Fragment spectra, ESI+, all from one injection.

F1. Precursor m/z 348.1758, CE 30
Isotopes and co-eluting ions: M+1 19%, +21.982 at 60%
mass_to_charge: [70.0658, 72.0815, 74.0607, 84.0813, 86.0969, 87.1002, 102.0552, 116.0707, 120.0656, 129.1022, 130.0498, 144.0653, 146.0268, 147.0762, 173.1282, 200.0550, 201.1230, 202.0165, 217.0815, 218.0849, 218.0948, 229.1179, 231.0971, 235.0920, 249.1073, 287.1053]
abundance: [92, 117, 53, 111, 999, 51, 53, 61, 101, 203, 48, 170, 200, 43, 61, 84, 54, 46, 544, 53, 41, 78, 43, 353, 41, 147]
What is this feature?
C14H26N3O7+; most likely C14H25N3O7 as [M+H]+. No structure assigned. Likely class: Carboxylic acids and derivatives. (p = 0.98). Eluted at 8.2 min.
Assigned peaks: m/z 249.1073 C9H17N2O6+ | m/z 235.0920 C8H15N2O6+ | m/z 231.0971 C9H15N2O5+ | m/z 229.1179 C10H17N2O4+ | m/z 217.0815 C8H13N2O5+ | m/z 201.1230 C9H17N2O3+ | m/z 200.0550 C8H10NO5+ | m/z 173.1282 C8H17N2O2+ | m/z 147.0762 C5H11N2O3+ | m/z 144.0653 C6H10NO3+ | m/z 130.0498 C5H8NO3+ | m/z 129.1022 C6H13N2O+ | m/z 120.0656 C4H10NO3+ | m/z 116.0707 C5H10NO2+ | m/z 102.0552 C4H8NO2+ | m/z 86.0969 C5H12N+ | m/z 84.0813 C5H10N+ | m/z 74.0607 C3H8NO+ | m/z 72.0815 C4H10N+ | m/z 70.0658 C4H8N+

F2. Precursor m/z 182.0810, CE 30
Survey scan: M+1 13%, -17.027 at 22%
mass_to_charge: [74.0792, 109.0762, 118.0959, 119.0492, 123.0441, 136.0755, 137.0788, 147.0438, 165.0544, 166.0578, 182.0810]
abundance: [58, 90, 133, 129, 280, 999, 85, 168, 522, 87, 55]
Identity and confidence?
Level 2: Tyrosine | C9H11NO3 | [M+H]+ | NC(Cc1ccc(O)cc1)C(=O)O. Class: Carboxylic acids and derivatives. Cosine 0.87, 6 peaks. Eluted at 8.0 min.
Assigned peaks: m/z 182.0810 precursor | m/z 165.0544 C9H9O3+ | m/z 147.0438 C9H7O2+ | m/z 136.0755 C8H10NO+ | m/z 123.0441 C7H7O2+ | m/z 119.0492 C8H7O+

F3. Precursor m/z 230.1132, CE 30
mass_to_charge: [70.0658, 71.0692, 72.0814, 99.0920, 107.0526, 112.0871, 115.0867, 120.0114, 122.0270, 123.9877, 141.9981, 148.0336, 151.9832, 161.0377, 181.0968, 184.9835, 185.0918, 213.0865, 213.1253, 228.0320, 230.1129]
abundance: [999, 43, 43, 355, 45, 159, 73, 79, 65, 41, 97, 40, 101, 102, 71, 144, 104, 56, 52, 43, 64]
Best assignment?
C9H16N3O4+; most likely C9H15N3O4 as [M+H]+. No structure assigned. (p = 0.97). Eluted at 8.2 min.
Assigned peaks: m/z 230.1129 precursor | m/z 213.0865 C9H13N2O4+ | m/z 185.0918 C8H13N2O3+ | m/z 115.0867 C5H11N2O+ | m/z 112.0871 C5H10N3+ | m/z 99.0920 C5H11N2+ | m/z 72.0814 C4H10N+ | m/z 70.0658 C4H8N+
Structure candidates for C9H15N3O4 [M+H]+, most likely first: prolylasparagine, NC(=O)CC(NC(=O)C1CCCN1)C(=O)O: 0.17 | not listed: 0.83

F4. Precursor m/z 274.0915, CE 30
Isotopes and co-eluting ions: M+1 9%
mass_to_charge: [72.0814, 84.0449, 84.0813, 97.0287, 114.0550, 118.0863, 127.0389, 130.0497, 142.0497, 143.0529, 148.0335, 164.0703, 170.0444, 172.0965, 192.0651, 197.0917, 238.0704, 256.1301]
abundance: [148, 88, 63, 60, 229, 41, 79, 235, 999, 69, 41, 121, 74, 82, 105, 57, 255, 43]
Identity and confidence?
Tentative composition C11H16NO7+. (p = 0.59). Eluted at 7.9 min.
Assigned peaks: m/z 238.0704 C11H12NO5+ | m/z 192.0651 C10H10NO3+ | m/z 172.0965 C8H14NO3+ | m/z 170.0444 C7H8NO4+ | m/z 164.0703 C9H10NO2+ | m/z 142.0497 C6H8NO3+ | m/z 130.0497 C5H8NO3+ | m/z 127.0389 C6H7O3+ | m/z 118.0863 C5H12NO2+ | m/z 114.0550 C5H8NO2+ | m/z 97.0287 C5H5O2+ | m/z 84.0813 C5H10N+ | m/z 84.0449 C4H6NO+ | m/z 72.0814 C4H10N+

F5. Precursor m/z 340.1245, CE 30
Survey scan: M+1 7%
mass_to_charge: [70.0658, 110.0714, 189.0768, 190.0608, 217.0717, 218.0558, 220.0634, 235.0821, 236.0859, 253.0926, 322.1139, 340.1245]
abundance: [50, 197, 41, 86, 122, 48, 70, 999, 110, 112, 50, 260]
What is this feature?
Formula only (level 4): C13H17N5O6, [M+H]+. Eluted at 8.1 min.
Assigned peaks: m/z 340.1245 precursor | m/z 322.1139 C13H16N5O5+ | m/z 253.0926 C10H13N4O4+ | m/z 235.0821 C10H11N4O3+ | m/z 218.0558 C10H8N3O3+ | m/z 190.0608 C9H8N3O2+ | m/z 110.0714 C5H8N3+ | m/z 70.0658 C4H8N+

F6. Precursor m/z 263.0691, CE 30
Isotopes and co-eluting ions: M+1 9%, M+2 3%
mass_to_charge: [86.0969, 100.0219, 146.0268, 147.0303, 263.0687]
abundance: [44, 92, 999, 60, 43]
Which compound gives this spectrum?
C9H15N2O5S+; most likely C9H14N2O5S as [M+H]+. No structure assigned. Likely class: Carboxylic acids and derivatives. (p = 0.99). Eluted at 8.1 min.
Assigned peaks: m/z 263.0687 precursor | m/z 146.0268 C5H8NO2S+ | m/z 100.0219 C4H6NS+ | m/z 86.0969 C5H12N+
Structure candidates for C9H14N2O5S [M+H]+, most likely first: CC(NC(=O)C1(C)NC(C(=O)O)CS1)C(=O)O (in silico): 0.19 | not listed: 0.81

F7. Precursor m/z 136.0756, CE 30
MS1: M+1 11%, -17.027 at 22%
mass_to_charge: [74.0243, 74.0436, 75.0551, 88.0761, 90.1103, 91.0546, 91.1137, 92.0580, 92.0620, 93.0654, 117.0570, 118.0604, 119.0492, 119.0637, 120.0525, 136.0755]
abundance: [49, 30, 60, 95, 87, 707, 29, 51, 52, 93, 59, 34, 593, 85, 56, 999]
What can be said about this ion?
The ion is C8H10NO+. Possibly formed in the source. (p = 0.99). Eluted at 7.9 min.
Assigned peaks: m/z 136.0755 precursor | m/z 119.0492 C8H7O+ | m/z 91.0546 C7H7+

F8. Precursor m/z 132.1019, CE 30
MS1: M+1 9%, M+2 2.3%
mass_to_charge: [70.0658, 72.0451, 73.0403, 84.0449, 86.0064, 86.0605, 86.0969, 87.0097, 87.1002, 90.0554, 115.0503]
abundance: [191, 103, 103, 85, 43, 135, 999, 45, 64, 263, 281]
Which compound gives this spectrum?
C6H14NO2+; most likely C6H13NO2 as [M+H]+. No structure assigned. Likely class: Carboxylic acids and derivatives. (p = 0.95). Eluted at 8.1 min.
Assigned peaks: m/z 90.0554 C3H8NO2+ | m/z 86.0969 C5H12N+ | m/z 86.0605 C4H8NO+ | m/z 84.0449 C4H6NO+ | m/z 72.0451 C3H6NO+ | m/z 70.0658 C4H8N+
Structure candidates for C6H13NO2 [M+H]+, most likely first: Leucine, CC(C)CC(N)C(=O)O: 0.31 | Isoleucine, CCC(C)C(N)C(=O)O: 0.05 | not listed: 0.64

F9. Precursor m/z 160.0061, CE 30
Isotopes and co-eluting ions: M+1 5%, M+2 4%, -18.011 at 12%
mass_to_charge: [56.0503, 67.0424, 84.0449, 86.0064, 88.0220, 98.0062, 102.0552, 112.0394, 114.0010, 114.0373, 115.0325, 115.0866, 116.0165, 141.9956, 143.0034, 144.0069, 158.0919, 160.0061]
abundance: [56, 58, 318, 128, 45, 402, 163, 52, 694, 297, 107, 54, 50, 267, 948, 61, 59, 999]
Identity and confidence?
The ion is C5H6NO3S+. (p = 0.99). Eluted at 8.0 min.
Assigned peaks: m/z 160.0061 precursor | m/z 143.0034 C5H5NO2S+• | m/z 141.9956 C5H4NO2S+ | m/z 116.0165 C4H6NOS+ | m/z 114.0010 C4H4NOS+ | m/z 112.0394 C5H6NO2+ | m/z 98.0062 C4H4NS+ | m/z 88.0220 C3H6NS+ | m/z 86.0064 C3H4NS+ | m/z 84.0449 C4H6NO+ | m/z 56.0503 C3H6N+

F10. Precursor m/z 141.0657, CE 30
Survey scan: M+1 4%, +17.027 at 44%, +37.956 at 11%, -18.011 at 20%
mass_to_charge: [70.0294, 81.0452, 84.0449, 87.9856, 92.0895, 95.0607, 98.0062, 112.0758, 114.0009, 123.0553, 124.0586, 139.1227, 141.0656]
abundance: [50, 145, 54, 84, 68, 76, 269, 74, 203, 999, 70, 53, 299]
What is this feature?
C6H9N2O2+; most likely C6H8N2O2 as [M+H]+. No structure assigned. (p = 0.96). Eluted at 8.0 min.
Assigned peaks: m/z 141.0656 precursor | m/z 123.0553 C6H7N2O+ | m/z 95.0607 C5H7N2+ | m/z 84.0449 C4H6NO+ | m/z 81.0452 C4H5N2+ | m/z 70.0294 C3H4NO+

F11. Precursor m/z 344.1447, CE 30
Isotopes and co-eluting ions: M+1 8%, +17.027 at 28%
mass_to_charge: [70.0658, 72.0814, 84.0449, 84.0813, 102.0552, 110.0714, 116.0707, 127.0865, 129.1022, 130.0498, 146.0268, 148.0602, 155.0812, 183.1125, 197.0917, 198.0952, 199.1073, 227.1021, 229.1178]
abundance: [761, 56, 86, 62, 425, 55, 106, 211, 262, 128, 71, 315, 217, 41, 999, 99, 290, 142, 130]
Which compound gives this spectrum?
C14H22N3O7+; most likely C14H21N3O7 as [M+H]+. No structure assigned. (p = 0.97). Eluted at 8.2 min.
Assigned peaks: m/z 229.1178 C10H17N2O4+ | m/z 227.1021 C10H15N2O4+ | m/z 199.1073 C9H15N2O3+ | m/z 197.0917 C9H13N2O3+ | m/z 183.1125 C9H15N2O2+ | m/z 155.0812 C7H11N2O2+ | m/z 148.0602 C5H10NO4+ | m/z 130.0498 C5H8NO3+ | m/z 129.1022 C6H13N2O+ | m/z 127.0865 C6H11N2O+ | m/z 116.0707 C5H10NO2+ | m/z 110.0714 C5H8N3+ | m/z 102.0552 C4H8NO2+ | m/z 84.0813 C5H10N+ | m/z 84.0449 C4H6NO+ | m/z 72.0814 C4H10N+ | m/z 70.0658 C4H8N+

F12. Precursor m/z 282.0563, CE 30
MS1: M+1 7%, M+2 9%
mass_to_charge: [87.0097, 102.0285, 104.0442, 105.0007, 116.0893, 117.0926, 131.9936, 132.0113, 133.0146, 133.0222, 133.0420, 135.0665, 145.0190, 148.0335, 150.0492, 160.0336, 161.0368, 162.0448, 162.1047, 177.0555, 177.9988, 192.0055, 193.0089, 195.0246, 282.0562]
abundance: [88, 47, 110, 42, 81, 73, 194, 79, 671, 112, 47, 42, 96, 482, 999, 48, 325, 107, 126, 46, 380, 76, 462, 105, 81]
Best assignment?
Unassigned. Eluted at 8.1 min.

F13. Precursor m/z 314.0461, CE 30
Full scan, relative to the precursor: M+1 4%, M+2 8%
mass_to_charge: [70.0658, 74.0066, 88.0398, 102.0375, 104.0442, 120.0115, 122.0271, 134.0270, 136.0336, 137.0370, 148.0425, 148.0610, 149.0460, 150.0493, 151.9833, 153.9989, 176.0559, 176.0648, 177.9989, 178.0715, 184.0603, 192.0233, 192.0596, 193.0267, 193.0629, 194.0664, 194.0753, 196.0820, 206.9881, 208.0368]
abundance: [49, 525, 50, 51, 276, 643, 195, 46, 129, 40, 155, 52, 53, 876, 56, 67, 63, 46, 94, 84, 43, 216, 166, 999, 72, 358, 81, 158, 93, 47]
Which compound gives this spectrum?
Unknown. Eluted at 7.9 min.

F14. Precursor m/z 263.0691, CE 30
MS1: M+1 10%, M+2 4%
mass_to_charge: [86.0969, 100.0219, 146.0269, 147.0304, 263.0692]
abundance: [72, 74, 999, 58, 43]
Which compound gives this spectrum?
C9H15N2O5S+; most likely C9H14N2O5S as [M+H]+. No structure assigned. Likely class: Carboxylic acids and derivatives. (p = 0.99). Eluted at 7.9 min.
Assigned peaks: m/z 263.0692 precursor | m/z 146.0269 C5H8NO2S+ | m/z 100.0219 C4H6NS+ | m/z 86.0969 C5H12N+
Structure candidates for C9H14N2O5S [M+H]+, most likely first: CC(NC(=O)C1(C)NC(C(=O)O)CS1)C(=O)O (in silico): 0.19 | not listed: 0.81

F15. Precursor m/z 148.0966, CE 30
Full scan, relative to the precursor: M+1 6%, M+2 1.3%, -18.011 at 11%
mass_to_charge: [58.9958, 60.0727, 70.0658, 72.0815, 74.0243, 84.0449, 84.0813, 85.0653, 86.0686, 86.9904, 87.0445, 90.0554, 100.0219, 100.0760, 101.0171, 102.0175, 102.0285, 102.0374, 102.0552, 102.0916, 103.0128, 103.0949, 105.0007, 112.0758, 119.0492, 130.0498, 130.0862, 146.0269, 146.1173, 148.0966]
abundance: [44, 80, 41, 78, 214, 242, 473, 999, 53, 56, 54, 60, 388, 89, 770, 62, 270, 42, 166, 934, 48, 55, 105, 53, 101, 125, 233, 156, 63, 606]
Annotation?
The ion is C6H14NO3+. Likely class: Carboxylic acids and derivatives. (p = 1.00). Eluted at 8.0 min.
Assigned peaks: m/z 148.0966 precursor | m/z 130.0862 C6H12NO2+ | m/z 112.0758 C6H10NO+ | m/z 102.0916 C5H12NO+ | m/z 102.0552 C4H8NO2+ | m/z 100.0760 C5H10NO+ | m/z 90.0554 C3H8NO2+ | m/z 87.0445 C4H7O2+ | m/z 85.0653 C5H9O+ | m/z 84.0813 C5H10N+ | m/z 84.0449 C4H6NO+ | m/z 74.0243 C2H4NO2+ | m/z 72.0815 C4H10N+ | m/z 70.0658 C4H8N+

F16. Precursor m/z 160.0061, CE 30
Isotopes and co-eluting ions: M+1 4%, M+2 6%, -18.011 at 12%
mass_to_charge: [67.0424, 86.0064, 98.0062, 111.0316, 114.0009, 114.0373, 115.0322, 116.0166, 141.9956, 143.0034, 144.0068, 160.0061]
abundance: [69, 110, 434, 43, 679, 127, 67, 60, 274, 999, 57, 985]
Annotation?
The ion is C5H6NO3S+. (p = 0.99). Eluted at 8.2 min.
Assigned peaks: m/z 160.0061 precursor | m/z 143.0034 C5H5NO2S+• | m/z 141.9956 C5H4NO2S+ | m/z 116.0166 C4H6NOS+ | m/z 114.0009 C4H4NOS+ | m/z 98.0062 C4H4NS+ | m/z 86.0064 C3H4NS+

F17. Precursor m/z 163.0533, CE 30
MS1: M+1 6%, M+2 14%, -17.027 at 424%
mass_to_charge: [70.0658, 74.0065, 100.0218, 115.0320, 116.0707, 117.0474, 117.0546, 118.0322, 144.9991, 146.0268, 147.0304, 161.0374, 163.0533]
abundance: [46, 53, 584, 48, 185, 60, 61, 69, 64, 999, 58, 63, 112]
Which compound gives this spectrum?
The ion is C5H11N2O2S+. Likely class: Carboxylic acids and derivatives. (p = 0.99). Eluted at 8.2 min.
Assigned peaks: m/z 163.0533 precursor | m/z 146.0268 C5H8NO2S+ | m/z 118.0322 C4H8NOS+ | m/z 117.0474 C4H9N2S+ | m/z 116.0707 C5H10NO2+ | m/z 115.0320 C4H7N2S+ | m/z 100.0218 C4H6NS+ | m/z 74.0065 C2H4NS+ | m/z 70.0658 C4H8N+
Structure candidates for C5H10N2O2S [M+H]+, most likely first: 2-amino-3-(2-iminoethylsulfanyl)propanoic acid, N=CCSCC(N)C(=O)O: 0.15 | NCC1NC(C(=O)O)CS1 (in silico): 0.05 | not listed: 0.80

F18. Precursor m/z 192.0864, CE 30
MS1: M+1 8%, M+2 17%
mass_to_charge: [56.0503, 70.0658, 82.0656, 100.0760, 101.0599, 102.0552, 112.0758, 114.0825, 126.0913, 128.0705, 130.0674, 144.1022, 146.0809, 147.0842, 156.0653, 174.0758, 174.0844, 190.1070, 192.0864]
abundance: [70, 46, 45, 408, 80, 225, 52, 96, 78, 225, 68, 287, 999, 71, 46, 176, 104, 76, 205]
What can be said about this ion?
C7H14NO5+; most likely C7H13NO5 as [M+H]+. No structure assigned. Likely class: Carboxylic acids and derivatives. (p = 0.96). Eluted at 8.0 min.
Assigned peaks: m/z 192.0864 precursor | m/z 174.0758 C7H12NO4+ | m/z 156.0653 C7H10NO3+ | m/z 146.0809 C6H12NO3+ | m/z 128.0705 C6H10NO2+ | m/z 112.0758 C6H10NO+ | m/z 102.0552 C4H8NO2+ | m/z 101.0599 C5H9O2+ | m/z 100.0760 C5H10NO+ | m/z 82.0656 C5H8N+ | m/z 70.0658 C4H8N+ | m/z 56.0503 C3H6N+
Structure candidates for C7H13NO5 [M+H]+, most likely first: CC(NC(C(=O)O)C(C)O)C(=O)O: 0.20 | not listed: 0.80

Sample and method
Organism or sample type: Mus musculus gut microbiota
Mass spectrometer: Thermo Q Exactive Orbitrap
Study design: Fecal microbiota from mice were cultured anaerobically with 13C-labelled inulin or 13C-cellulose to trace fiber-derived metabolites. The design pairs each mouse sample across the two fibers, and the culture medium was analysed by stable isotope-resolved metabolomics.
Material: culture medium of fecal microbiota
Time: 24 h
Method: HILIC positive mode
Dose: 4 g/L
Treatment: 13C-inulin
Dataset: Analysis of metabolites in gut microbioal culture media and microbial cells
